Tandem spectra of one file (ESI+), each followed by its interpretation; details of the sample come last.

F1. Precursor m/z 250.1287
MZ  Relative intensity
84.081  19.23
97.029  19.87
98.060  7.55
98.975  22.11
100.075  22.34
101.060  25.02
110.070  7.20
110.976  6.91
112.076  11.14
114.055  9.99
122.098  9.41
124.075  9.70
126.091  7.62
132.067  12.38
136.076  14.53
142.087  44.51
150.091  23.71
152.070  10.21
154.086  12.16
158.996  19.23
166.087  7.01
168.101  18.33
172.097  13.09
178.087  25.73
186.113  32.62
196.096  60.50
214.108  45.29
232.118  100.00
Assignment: C10H20NO6+; most likely C10H19NO6 as [M+H]+. No structure assigned. Retention time: 0.3 min.
Peaks: 84.081 = C5H10N+; 97.029 = C5H5O2+; 98.060 = C5H8NO+; 100.075 = C5H10NO+; 101.060 = C5H9O2+; 112.076 = C6H10NO+; 114.055 = C5H8NO2+; 122.098 = C8H12N+; 124.075 = C7H10NO+; 126.091 = C7H12NO+; 132.067 = C5H10NO3+; 136.076 = C8H10NO+; 142.087 = C7H12NO2+; 150.091 = C9H12NO+; 152.070 = C8H10NO2+ (loss of C2H10O4); 154.086 = C8H12NO2+ (loss of C2H8O4); 168.101 = C9H14NO2+ (loss of CH6O4); 172.097 = C8H14NO3+ (loss of C2H6O3); 178.087 = C10H12NO2+ (loss of H8O4); 186.113 = C9H16NO3+ (loss of CH2O2 + H2O); 196.096 = C10H14NO3+ (loss of 3 H2O); 214.108 = C10H16NO4+ (loss of 2 H2O); 232.118 = C10H18NO5+ (loss of H2O)
Chance of each structure for C10H19NO6 [M+H]+: O=C(O)CCCCNCC1(O)OCC(O)C1O: 15%; O=C(O)CCCCNCC(=O)C(O)C(O)CO (in silico): 8%; something else: 77%

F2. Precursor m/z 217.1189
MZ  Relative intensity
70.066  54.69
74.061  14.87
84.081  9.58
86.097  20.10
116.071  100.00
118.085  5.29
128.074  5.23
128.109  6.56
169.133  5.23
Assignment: C9H17N2O4+; most likely C9H16N2O4 as [M+H]+. No structure assigned. Likely class: Carboxylic acids and derivatives. Retention time: 0.3 min.
Peaks: 70.066 = C4H8N+; 74.061 = C3H8NO+; 84.081 = C5H10N+; 86.097 = C5H12N+; 116.071 = C5H10NO2+
Chance of each structure for C9H16N2O4 [M+H]+: H-thr-pro-oh, CC(O)C(N)C(=O)N1CCCC1C(=O)O: 13%; something else: 87%

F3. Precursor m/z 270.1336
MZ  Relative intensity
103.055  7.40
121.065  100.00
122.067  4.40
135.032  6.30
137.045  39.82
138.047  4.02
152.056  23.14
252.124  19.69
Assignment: C13H20NO5+; most likely C13H19NO5 as [M+H]+. No structure assigned. Likely class: Phenols. Retention time: 0.4 min.
Peaks: 103.055 = C8H7+; 121.065 = C8H9O+; 137.045 = C4H9O5+; 252.124 = C13H18NO4+ (loss of H2O)

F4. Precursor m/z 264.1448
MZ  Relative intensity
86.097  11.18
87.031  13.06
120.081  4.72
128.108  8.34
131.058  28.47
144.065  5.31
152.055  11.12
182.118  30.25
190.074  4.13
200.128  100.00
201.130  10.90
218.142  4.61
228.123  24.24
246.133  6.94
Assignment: C11H22NO6+; most likely C11H21NO6 as [M+H]+. No structure assigned. Likely class: Carboxylic acids and derivatives. Retention time: 0.5 min.
Peaks: 86.097 = C5H12N+; 120.081 = C8H10N+; 128.108 = C7H14NO+; 144.065 = C6H10NO3+; 152.055 = C4H10NO5+; 182.118 = C10H16NO2+ (loss of CH6O4); 200.128 = C10H18NO3+ (loss of CH2O2 + H2O); 228.123 = C11H18NO4+ (loss of 2 H2O)
Chance of each structure for C11H21NO6 [M+H]+: CC(C)CC(NCC(=O)C(O)C(O)CO)C(=O)O: 19%; CC(C)CC(NCC1(O)OCC(O)C1O)C(=O)O (in silico): 16%; something else: 65%

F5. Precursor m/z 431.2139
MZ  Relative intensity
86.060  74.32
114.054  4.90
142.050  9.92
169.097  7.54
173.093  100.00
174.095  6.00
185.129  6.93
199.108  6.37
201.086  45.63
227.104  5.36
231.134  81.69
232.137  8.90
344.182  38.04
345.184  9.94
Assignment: C18H31N4O8+; most likely C18H30N4O8 as [M+H]+. No structure assigned. Retention time: 0.5 min.
Peaks: 86.060 = C4H8NO+; 142.050 = C6H8NO3+; 169.097 = C8H13N2O2+; 173.093 = C7H13N2O3+; 185.129 = C9H17N2O2+; 199.108 = C9H15N2O3+; 231.134 = C10H19N2O4+; 344.182 = C15H26N3O6+ (loss of C3H5NO2)
Chance of each structure for C18H30N4O8 [M+H]+: CC(C)C(NC(=O)C1CC(O)CN1C(=O)C1CC(O)CN1C(=O)C(N)CO)C(=O)O (in silico): 20%; something else: 80%

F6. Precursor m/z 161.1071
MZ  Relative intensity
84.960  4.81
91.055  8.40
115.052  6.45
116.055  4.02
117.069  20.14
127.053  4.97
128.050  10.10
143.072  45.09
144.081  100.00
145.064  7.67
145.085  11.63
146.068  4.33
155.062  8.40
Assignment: Composition C10H13N2+; not identified further. Another ion of the same compound would help confirm this. Retention time: 1.6 min.
Peaks: 117.069 = C9H9+ (loss of CH4N2); 144.081 = C10H10N+ (loss of NH3)

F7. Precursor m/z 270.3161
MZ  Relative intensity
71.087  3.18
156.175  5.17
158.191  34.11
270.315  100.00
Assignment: Composition C18H40N+; not identified further. Likely class: Organonitrogen compounds. Retention time: 6.2 min.
Peaks: 156.175 = C10H22N+; 158.191 = C10H24N+; 270.315 = precursor

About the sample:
Sample origin: Acinonyx jubatus
Acquired on: maXis
Study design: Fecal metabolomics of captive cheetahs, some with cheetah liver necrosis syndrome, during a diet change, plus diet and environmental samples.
Health: healthy
Material: feces
Data set: SEED - Cheetah diet / liver necrosis study
